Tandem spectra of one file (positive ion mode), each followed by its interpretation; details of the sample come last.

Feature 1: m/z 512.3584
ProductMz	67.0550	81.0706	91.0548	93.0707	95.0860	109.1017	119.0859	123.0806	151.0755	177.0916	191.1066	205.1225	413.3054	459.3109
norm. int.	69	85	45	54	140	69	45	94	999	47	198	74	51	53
assignment	C5H7+	C6H9+	C7H7+	C7H9+	C7H11+	C8H13+	C9H11+	C8H11O+	C9H11O2+	C11H13O2+	C12H15O2+	C13H17O2+	C27H41O3+ (CH9NO4 lost)	C28H43O5+ (2 H2O + NH3 lost)
ID: Ion C28H50NO7+, likely [M+NH4]+ of C28H46O7; structure open. Energy setting: 27.5.

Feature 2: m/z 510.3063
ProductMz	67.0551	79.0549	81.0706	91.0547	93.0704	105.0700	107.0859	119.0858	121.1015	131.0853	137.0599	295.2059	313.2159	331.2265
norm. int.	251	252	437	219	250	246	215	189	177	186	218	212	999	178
assignment	C5H7+	C6H7+	C6H9+	C7H7+	C7H9+	C8H9+	C8H11+	C9H11+	C9H13+	C10H11+	C8H9O2+	-	C21H29O2+	C21H31O3+
ID: Ion formula C27H44NO8+; adduct and structure open. Energy setting: 27.5.

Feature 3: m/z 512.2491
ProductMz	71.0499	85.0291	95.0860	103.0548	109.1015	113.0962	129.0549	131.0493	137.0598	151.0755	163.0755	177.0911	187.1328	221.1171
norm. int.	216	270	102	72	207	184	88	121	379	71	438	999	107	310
assignment	C4H7O+	C4H5O2+	C7H11+	C8H7+	C8H13+	C7H13O+	C6H9O3+	C9H7O+	C8H9O2+	C9H11O2+	C10H11O2+	C11H13O2+	C10H19O3+	C13H17O3+
ID: Ion C25H38NO10+, likely [M+NH4]+ of C25H34O10; structure open. Energy setting: 27.5.

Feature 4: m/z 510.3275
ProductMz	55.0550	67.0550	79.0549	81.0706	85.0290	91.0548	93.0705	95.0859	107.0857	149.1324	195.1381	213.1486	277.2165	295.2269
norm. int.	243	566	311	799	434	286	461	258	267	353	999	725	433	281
assignment	C4H7+	C5H7+	C6H7+	C6H9+	C4H5O2+	C7H7+	C7H9+	C7H11+	C8H11+	C11H17+	C12H19O2+	C12H21O3+	C18H29O2+	-
ID: Ion C24H48NO10+, likely [M+NH4]+ of C24H44O10; structure open. Likely class: Fatty Acyls. Energy setting: 27.5.

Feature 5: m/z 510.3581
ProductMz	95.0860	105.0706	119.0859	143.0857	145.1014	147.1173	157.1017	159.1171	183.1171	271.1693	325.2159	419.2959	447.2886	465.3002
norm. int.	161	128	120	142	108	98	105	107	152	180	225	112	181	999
assignment	C7H11+	C8H9+	C9H11+	C11H11+	C11H13+	C11H15+	C12H13+	C12H15+	C14H15+	C18H23O2+	C22H29O2+	C29H39O2+ (C3H9NO2 lost)	-	C30H41O4+ (C2H7N lost)
ID: Ion formula C32H48NO4+; adduct and structure open. Energy setting: 27.5.

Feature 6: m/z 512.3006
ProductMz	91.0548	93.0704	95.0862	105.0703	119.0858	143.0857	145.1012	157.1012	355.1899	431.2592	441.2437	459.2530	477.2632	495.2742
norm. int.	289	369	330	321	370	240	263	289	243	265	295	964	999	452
assignment	C7H7+	C7H9+	C7H11+	C8H9+	C9H11+	C11H11+	C11H13+	C12H13+	C22H27O4+	C29H35O3+ (CH7NO3 lost)	C30H33O3+ (H9NO3 lost)	C30H35O4+ (2 H2O + NH3 lost)	C30H37O5+ (H2O + NH3 lost)	C30H39O6+ (NH3 lost)
ID: Ion C30H42NO6+, likely [M+NH4]+ of C30H38O6; structure open. Energy setting: 27.5.

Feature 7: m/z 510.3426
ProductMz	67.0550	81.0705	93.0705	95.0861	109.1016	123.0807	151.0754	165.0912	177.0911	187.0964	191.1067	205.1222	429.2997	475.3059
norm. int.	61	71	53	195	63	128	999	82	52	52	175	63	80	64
assignment	C5H7+	C6H9+	C7H9+	C7H11+	C8H13+	C8H11O+	C9H11O2+	C10H13O2+	C11H13O2+	C9H15O4+	C12H15O2+	C13H17O2+	C27H41O4+ (CH7NO3 lost)	C28H43O6+ (H2O + NH3 lost)
ID: Ion C28H48NO7+, likely [M+NH4]+ of C28H44O7; structure open. Likely class: Prenol lipids. Energy setting: 27.5.

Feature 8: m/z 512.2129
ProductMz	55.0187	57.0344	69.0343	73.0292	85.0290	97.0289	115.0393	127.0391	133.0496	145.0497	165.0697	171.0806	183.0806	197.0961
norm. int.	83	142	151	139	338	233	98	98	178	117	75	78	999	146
assignment	C3H3O+	C3H5O+	C4H5O+	C3H5O2+	C4H5O2+	C5H5O2+	C5H7O3+	C6H7O3+	C5H9O4+	C6H9O4+	C13H9+	C12H11O+	C13H11O+	C14H13O+
ID: Ion C24H34NO11+, likely [M+NH4]+ of C24H30O11; structure open. Energy setting: 27.5.

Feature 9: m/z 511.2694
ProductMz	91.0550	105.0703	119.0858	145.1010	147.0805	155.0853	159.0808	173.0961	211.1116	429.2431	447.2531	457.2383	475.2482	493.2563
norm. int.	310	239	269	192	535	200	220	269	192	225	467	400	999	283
assignment	C7H7+	C8H9+	C9H11+	C11H13+	C10H11O+	C12H11+	C11H11O+	C12H13O+	C15H15O+	C29H33O3+ (CH6O4 lost)	C29H35O4+ (CH2O2 + H2O lost)	C30H33O4+ (3 H2O lost)	C30H35O5+ (2 H2O lost)	-
ID: Tentative composition C30H39O7+. Energy setting: 27.5.

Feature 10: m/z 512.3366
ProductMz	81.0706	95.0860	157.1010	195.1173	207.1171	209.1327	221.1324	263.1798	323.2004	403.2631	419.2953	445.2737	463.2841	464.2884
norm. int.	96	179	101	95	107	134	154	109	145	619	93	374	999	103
assignment	C6H9+	C7H11+	C12H13+	C15H15+	C16H15+	C16H17+	C17H17+	C20H23+	C22H27O2+	C28H35O2+	C29H39O2+ (C2H7NO3 lost)	C30H37O3+ (CH9NO2 lost)	C30H39O4+ (CH7NO lost)	-
ID: Ion C31H46NO5+, likely [M+NH4]+ of C31H42O5; structure open. Energy setting: 27.5.

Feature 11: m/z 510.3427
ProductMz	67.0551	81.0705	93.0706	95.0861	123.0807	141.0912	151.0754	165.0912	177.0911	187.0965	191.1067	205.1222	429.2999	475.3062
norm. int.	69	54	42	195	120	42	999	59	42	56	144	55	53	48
assignment	C5H7+	C6H9+	C7H9+	C7H11+	C8H11O+	C8H13O2+	C9H11O2+	C10H13O2+	C11H13O2+	C9H15O4+	C12H15O2+	C13H17O2+	C27H41O4+ (CH7NO3 lost)	C28H43O6+ (H2O + NH3 lost)
ID: Ion C28H48NO7+, likely [M+NH4]+ of C28H44O7; structure open. Likely class: Prenol lipids. Energy setting: 27.5.

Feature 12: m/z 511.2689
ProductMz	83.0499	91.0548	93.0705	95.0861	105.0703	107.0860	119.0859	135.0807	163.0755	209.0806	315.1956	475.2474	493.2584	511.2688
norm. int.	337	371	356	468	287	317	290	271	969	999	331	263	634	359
assignment	C5H7O+	C7H7+	C7H9+	C7H11+	C8H9+	C8H11+	C9H11+	C9H11O+	C10H11O2+	C11H13O4+	C20H27O3+	C30H35O5+ (2 H2O lost)	C30H37O6+ (H2O lost)	precursor
ID: Ion formula C30H39O7+; adduct and structure open. Energy setting: 27.5.

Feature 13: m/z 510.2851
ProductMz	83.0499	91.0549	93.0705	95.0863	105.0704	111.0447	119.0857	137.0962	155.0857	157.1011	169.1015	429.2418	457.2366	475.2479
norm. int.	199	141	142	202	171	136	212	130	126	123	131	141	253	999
assignment	C5H7O+	C7H7+	C7H9+	C7H11+	C8H9+	C6H7O2+	C9H11+	C9H13O+	C12H11+	C12H13+	C13H13+	C29H33O3+ (CH7NO3 lost)	-	C30H35O5+ (H2O + NH3 lost)
ID: Ion C30H40NO6+, likely [M+NH4]+ of C30H36O6; structure open. Energy setting: 27.5.

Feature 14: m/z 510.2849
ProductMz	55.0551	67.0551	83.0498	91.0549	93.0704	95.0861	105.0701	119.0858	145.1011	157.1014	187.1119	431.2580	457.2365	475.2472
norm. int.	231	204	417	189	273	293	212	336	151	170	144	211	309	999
assignment	C4H7+	C5H7+	C5H7O+	C7H7+	C7H9+	C7H11+	C8H9+	C9H11+	C11H13+	C12H13+	C13H15O+	C29H35O3+ (CH5NO3 lost)	-	C30H35O5+ (H2O + NH3 lost)
ID: Ion C30H40NO6+, likely [M+NH4]+ of C30H36O6; structure open. Energy setting: 27.5.

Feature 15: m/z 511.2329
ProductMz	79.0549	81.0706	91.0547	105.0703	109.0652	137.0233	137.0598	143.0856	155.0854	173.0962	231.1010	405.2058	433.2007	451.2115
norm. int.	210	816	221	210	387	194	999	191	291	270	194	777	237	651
assignment	C6H7+	C6H9+	C7H7+	C8H9+	C7H9O+	C7H5O3+	C8H9O2+	C11H11+	C12H11+	C12H13O+	C14H15O3+	C26H29O4+	C27H29O5+ (C2H6O3 lost)	C27H31O6+ (C2H4O2 lost)
ID: Ion formula C29H35O8+; adduct and structure open. Energy setting: 27.5.

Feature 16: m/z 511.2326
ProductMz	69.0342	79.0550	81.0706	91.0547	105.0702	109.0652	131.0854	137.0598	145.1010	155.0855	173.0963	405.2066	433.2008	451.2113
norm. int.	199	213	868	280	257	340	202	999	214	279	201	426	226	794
assignment	C4H5O+	C6H7+	C6H9+	C7H7+	C8H9+	C7H9O+	C10H11+	C8H9O2+	C11H13+	C12H11+	C12H13O+	C26H29O4+	C27H29O5+ (C2H6O3 lost)	C27H31O6+ (C2H4O2 lost)
ID: Ion formula C29H35O8+; adduct and structure open. Energy setting: 27.5.

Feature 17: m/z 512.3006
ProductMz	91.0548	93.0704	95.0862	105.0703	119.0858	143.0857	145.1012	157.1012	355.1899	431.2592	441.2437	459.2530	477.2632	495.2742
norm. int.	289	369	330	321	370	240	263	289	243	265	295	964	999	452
assignment	C7H7+	C7H9+	C7H11+	C8H9+	C9H11+	C11H11+	C11H13+	C12H13+	C22H27O4+	C29H35O3+ (CH7NO3 lost)	C30H33O3+ (H9NO3 lost)	C30H35O4+ (2 H2O + NH3 lost)	C30H37O5+ (H2O + NH3 lost)	C30H39O6+ (NH3 lost)
ID: Ion C30H42NO6+, likely [M+NH4]+ of C30H38O6; structure open. Energy setting: 27.5.

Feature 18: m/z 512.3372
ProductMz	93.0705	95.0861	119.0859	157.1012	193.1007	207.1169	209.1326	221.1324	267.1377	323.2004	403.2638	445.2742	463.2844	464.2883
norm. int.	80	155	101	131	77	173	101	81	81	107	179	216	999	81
assignment	C7H9+	C7H11+	C9H11+	C12H13+	C15H13+	C16H15+	C16H17+	C17H17+	C18H19O2+	C22H27O2+	C28H35O2+	C30H37O3+ (CH9NO2 lost)	C30H39O4+ (CH7NO lost)	-
ID: Ion C31H46NO5+, likely [M+NH4]+ of C31H42O5; structure open. Energy setting: 27.5.

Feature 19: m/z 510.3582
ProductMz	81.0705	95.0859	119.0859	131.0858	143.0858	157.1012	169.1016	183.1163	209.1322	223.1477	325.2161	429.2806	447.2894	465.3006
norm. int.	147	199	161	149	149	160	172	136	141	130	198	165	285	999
assignment	C6H9+	C7H11+	C9H11+	C10H11+	C11H11+	C12H13+	C13H13+	C14H15+	C16H17+	C17H19+	C22H29O2+	C30H37O2+ (C2H11NO2 lost)	C30H39O3+ (C2H9NO lost)	C30H41O4+ (C2H7N lost)
ID: Ion formula C32H48NO4+; adduct and structure open. Energy setting: 27.5.

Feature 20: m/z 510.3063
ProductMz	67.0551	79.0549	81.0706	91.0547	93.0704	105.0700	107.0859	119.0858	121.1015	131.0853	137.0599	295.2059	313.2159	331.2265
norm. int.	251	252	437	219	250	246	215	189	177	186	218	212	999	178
assignment	C5H7+	C6H7+	C6H9+	C7H7+	C7H9+	C8H9+	C8H11+	C9H11+	C9H13+	C10H11+	C8H9O2+	-	C21H29O2+	C21H31O3+
ID: Ion formula C27H44NO8+; adduct and structure open. Energy setting: 27.5.

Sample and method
Species named by the depositors: Schisandra chinensis
MS platform: Q Exactive
Title: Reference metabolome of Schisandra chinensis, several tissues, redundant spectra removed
